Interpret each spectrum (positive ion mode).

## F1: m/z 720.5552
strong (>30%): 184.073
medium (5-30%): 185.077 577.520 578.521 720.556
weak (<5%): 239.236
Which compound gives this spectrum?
Lipid: PC 31:0 (C39H78NO8P, [M+H]+). Only the total of carbons and double bonds is known. Retention time: 9.6 min.
Assigned peaks: m/z 720.556 C39H79NO8P+ precursor | m/z 577.520 C37H69O4+ | m/z 184.073 C5H15NO4P+

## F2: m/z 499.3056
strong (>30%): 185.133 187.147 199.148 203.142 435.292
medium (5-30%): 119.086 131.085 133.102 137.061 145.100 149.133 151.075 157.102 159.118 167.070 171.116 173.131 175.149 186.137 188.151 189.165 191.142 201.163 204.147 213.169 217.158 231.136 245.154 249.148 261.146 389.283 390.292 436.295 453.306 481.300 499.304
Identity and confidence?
Composition C30H43O6+; not identified further. (p = 1.00). Retention time: 5.2 min.
Assigned peaks: m/z 499.304 C30H43O6+ precursor | m/z 435.292 C29H39O3+ | m/z 389.283 C28H37O+ | m/z 261.146 C16H21O3+ | m/z 249.148 C15H21O3+ | m/z 245.154 C16H21O2+ | m/z 231.136 C15H19O2+ | m/z 217.158 C15H21O+ | m/z 203.142 C14H19O+ | m/z 201.163 C15H21+ | m/z 199.148 C15H19+ | m/z 191.142 C13H19O+ | m/z 189.165 C14H21+ | m/z 187.147 C14H19+ | m/z 185.133 C14H17+ | m/z 175.149 C13H19+ | m/z 173.131 C13H17+ | m/z 171.116 C13H15+ | m/z 167.070 C9H11O3+ | m/z 159.118 C12H15+ | m/z 157.102 C12H13+ | m/z 151.075 C9H11O2+ | m/z 149.133 C11H17+ | m/z 145.100 C11H13+ | m/z 137.061 C8H9O2+ | m/z 133.102 C10H13+ | m/z 131.085 C10H11+ | m/z 119.086 C9H11+

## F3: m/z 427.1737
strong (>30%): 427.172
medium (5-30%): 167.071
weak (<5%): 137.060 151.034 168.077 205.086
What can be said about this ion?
Composition C22H28NaO7+; not identified further. Another ion of the same compound would help confirm this. (p = 0.98). Retention time: 5.0 min.
Assigned peaks: m/z 427.172 C22H28NaO7+ precursor | m/z 205.086 C12H13O3+ | m/z 167.071 C9H11O3+ | m/z 137.060 C8H9O2+

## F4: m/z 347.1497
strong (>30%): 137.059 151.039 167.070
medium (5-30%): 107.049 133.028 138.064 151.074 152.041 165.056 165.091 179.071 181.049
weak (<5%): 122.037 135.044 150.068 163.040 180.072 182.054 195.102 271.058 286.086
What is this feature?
Ion C19H23O6+, likely [M+H]+ of C19H22O6; structure open. (p = 0.93). Retention time: 5.1 min.
Assigned peaks: m/z 181.049 C9H9O4+ | m/z 179.071 C10H11O3+ | m/z 167.070 C9H11O3+ | m/z 165.091 C10H13O2+ | m/z 165.056 C9H9O3+ | m/z 163.040 C9H7O3+ | m/z 151.074 C9H11O2+ | m/z 151.039 C8H7O3+ | m/z 137.059 C8H9O2+ | m/z 133.028 C8H5O2+ | m/z 107.049 C7H7O+

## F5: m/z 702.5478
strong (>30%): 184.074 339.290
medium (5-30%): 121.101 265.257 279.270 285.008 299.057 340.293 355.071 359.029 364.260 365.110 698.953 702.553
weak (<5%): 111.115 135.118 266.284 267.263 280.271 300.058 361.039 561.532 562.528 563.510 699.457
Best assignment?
Composition C39H77NO7P+; not identified further. (p = 1.00). Retention time: 10.1 min.
Assigned peaks: m/z 561.532 C34H74O3P+ | m/z 339.290 C21H39O3+ | m/z 279.270 C19H35O+ | m/z 184.074 C5H15NO4P+ | m/z 135.118 C10H15+ | m/z 121.101 C9H13+

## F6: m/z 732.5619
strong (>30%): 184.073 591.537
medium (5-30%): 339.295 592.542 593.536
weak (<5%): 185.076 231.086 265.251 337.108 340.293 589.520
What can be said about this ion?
Composition C40H79NO8P+; not identified further. (p = 0.99). Retention time: 10.3 min.
Assigned peaks: m/z 591.537 C38H71O4+ | m/z 184.073 C5H15NO4P+

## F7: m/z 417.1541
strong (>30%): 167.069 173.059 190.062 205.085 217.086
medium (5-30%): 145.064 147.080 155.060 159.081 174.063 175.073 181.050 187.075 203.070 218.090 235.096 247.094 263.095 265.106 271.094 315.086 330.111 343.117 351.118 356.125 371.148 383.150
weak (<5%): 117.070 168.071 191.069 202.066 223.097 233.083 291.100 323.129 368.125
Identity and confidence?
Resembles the [M+H]+ spectrum of syringaresinol (COc1cc(C2OCC3C(c4cc(OC)c(O)c(OC)c4)OCC23)cc(OC)c1O, m/z 419.1700); the precursor differs by -H2. Ion C22H25O8+, neutral C22H24O8. The scaffold is a hypothesis. Retention time: 4.7 min.
Assigned peaks: m/z 315.086 C17H15O6+ | m/z 265.106 C14H17O5+ | m/z 235.096 C13H15O4+ | m/z 217.086 C13H13O3+ | m/z 205.085 C12H13O3+ | m/z 203.070 C12H11O3+ | m/z 187.075 C12H11O2+ | m/z 173.059 C11H9O2+ | m/z 167.069 C9H11O3+ | m/z 159.081 C11H11O+ | m/z 145.064 C10H9O+ | m/z 117.070 C9H9+

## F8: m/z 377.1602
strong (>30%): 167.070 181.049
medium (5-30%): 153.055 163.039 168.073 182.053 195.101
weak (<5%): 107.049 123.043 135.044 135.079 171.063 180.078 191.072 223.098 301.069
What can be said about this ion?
Ion C20H25O7+, likely [M+H]+ of C20H24O7; structure open. (p = 0.96). Retention time: 5.1 min.
Assigned peaks: m/z 195.101 C11H15O3+ | m/z 181.049 C9H9O4+ | m/z 167.070 C9H11O3+ | m/z 163.039 C9H7O3+ | m/z 153.055 C8H9O3+ | m/z 107.049 C7H7O+

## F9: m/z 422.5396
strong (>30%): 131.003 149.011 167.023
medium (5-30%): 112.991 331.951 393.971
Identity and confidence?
Unknown. Retention time: 7.0 min.

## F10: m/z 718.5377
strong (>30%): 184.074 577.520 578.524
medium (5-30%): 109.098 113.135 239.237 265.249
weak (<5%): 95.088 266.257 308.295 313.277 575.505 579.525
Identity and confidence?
Composition C39H77NO8P+; not identified further. (p = 1.00). Retention time: 9.0 min.
Assigned peaks: m/z 577.520 C37H69O4+ | m/z 575.505 C37H67O4+ | m/z 308.295 C20H38NO+ | m/z 239.237 C16H31O+ | m/z 184.074 C5H15NO4P+

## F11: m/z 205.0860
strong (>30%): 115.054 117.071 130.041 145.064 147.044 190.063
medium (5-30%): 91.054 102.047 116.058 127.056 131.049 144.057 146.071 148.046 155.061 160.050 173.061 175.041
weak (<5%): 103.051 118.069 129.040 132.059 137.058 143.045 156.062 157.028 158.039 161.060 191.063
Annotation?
Composition C12H13O3+; not identified further. (p = 1.00). Retention time: 4.6 min.
Assigned peaks: m/z 173.061 C11H9O2+ | m/z 161.060 C10H9O2+ | m/z 147.044 C9H7O2+ | m/z 145.064 C10H9O+ | m/z 137.058 C8H9O2+ | m/z 131.049 C9H7O+ | m/z 117.071 C9H9+ | m/z 115.054 C9H7+ | m/z 91.054 C7H7+

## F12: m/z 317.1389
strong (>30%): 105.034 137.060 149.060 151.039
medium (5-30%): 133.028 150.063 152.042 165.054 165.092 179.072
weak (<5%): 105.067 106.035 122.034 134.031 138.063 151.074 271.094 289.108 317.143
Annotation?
Ion C18H21O5+, likely [M+H]+ of C18H20O5; structure open. (p = 0.91). Retention time: 5.2 min.
Assigned peaks: m/z 289.108 C16H17O5+ | m/z 165.092 C10H13O2+ | m/z 165.054 C9H9O3+ | m/z 151.039 C8H7O3+ | m/z 149.060 C9H9O2+ | m/z 137.060 C8H9O2+ | m/z 133.028 C8H5O2+ | m/z 105.034 C7H5O+

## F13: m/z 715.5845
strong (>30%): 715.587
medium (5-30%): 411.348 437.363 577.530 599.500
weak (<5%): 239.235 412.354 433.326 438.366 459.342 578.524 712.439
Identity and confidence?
Ion C43H80NaO6+, likely [M+Na]+ of C43H80O6; structure open. (p = 0.98). Retention time: 12.3 min.
Assigned peaks: m/z 715.587 C43H80NaO6+ precursor | m/z 599.500 C37H68NaO4+ | m/z 459.342 C27H48NaO4+ | m/z 433.326 C25H46NaO4+ | m/z 239.235 C16H31O+

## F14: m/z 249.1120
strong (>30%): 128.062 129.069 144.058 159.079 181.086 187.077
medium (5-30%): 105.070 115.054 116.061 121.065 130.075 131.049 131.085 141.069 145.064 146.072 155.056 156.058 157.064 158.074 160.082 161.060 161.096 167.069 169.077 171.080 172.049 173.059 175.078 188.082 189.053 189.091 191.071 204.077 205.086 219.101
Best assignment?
Composition C14H17O4+; not identified further. (p = 1.00). Retention time: 4.8 min.
Assigned peaks: m/z 219.101 C13H15O3+ | m/z 205.086 C12H13O3+ | m/z 191.071 C11H11O3+ | m/z 189.091 C12H13O2+ | m/z 189.053 C11H9O3+ | m/z 187.077 C12H11O2+ | m/z 181.086 C10H13O3+ | m/z 173.059 C11H9O2+ | m/z 171.080 C12H11O+ | m/z 167.069 C9H11O3+ | m/z 161.096 C11H13O+ | m/z 161.060 C10H9O2+ | m/z 159.079 C11H11O+ | m/z 157.064 C11H9O+ | m/z 145.064 C10H9O+ | m/z 141.069 C11H9+ | m/z 131.085 C10H11+ | m/z 131.049 C9H7O+ | m/z 129.069 C10H9+ | m/z 121.065 C8H9O+ | m/z 115.054 C9H7+ | m/z 105.070 C8H9+

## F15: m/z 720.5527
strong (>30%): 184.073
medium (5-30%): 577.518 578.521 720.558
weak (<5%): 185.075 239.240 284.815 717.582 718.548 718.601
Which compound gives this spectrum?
Fragments are those of a phosphatidylcholine. Mass fits PC 31:0, C39H78NO8P, as [M+H]+. Only the total of carbons and double bonds is known. Retention time: 10.1 min.
Assigned peaks: m/z 720.558 C39H79NO8P+ precursor | m/z 577.518 C37H69O4+ | m/z 184.073 C5H15NO4P+

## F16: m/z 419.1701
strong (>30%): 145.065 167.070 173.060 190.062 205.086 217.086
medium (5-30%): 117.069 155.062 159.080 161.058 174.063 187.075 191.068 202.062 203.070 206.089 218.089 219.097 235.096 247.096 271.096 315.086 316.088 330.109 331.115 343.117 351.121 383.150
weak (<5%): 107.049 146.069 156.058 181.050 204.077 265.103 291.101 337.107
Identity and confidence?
Level 3: C22H26O8 | [M+H]+ | syringaresinol or isomer | COc1cc(C2OCC3C(c4cc(OC)c(O)c(OC)c4)OCC23)cc(OC)c1O. Retention time: 4.6 min.
Assigned peaks: m/z 383.150 C22H23O6+ | m/z 351.121 C21H19O5+ | m/z 315.086 C17H15O6+ | m/z 235.096 C13H15O4+ | m/z 217.086 C13H13O3+ | m/z 205.086 C12H13O3+ | m/z 203.070 C12H11O3+ | m/z 187.075 C12H11O2+ | m/z 173.060 C11H9O2+ | m/z 167.070 C9H11O3+ | m/z 161.058 C10H9O2+ | m/z 159.080 C11H11O+ | m/z 145.065 C10H9O+ | m/z 117.069 C9H9+

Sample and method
Source given for the study: food fermentation metagenome
MS platform: maXis
Preparation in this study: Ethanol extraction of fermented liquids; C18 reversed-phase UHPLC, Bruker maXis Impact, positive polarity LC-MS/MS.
Material: Whiskey
Food ontology: grain/grass
Method: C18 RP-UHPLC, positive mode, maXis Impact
Setting: beverage
Extract: ethanol
Project: GFOP - Food - Plate3 fermentedLQ
Repository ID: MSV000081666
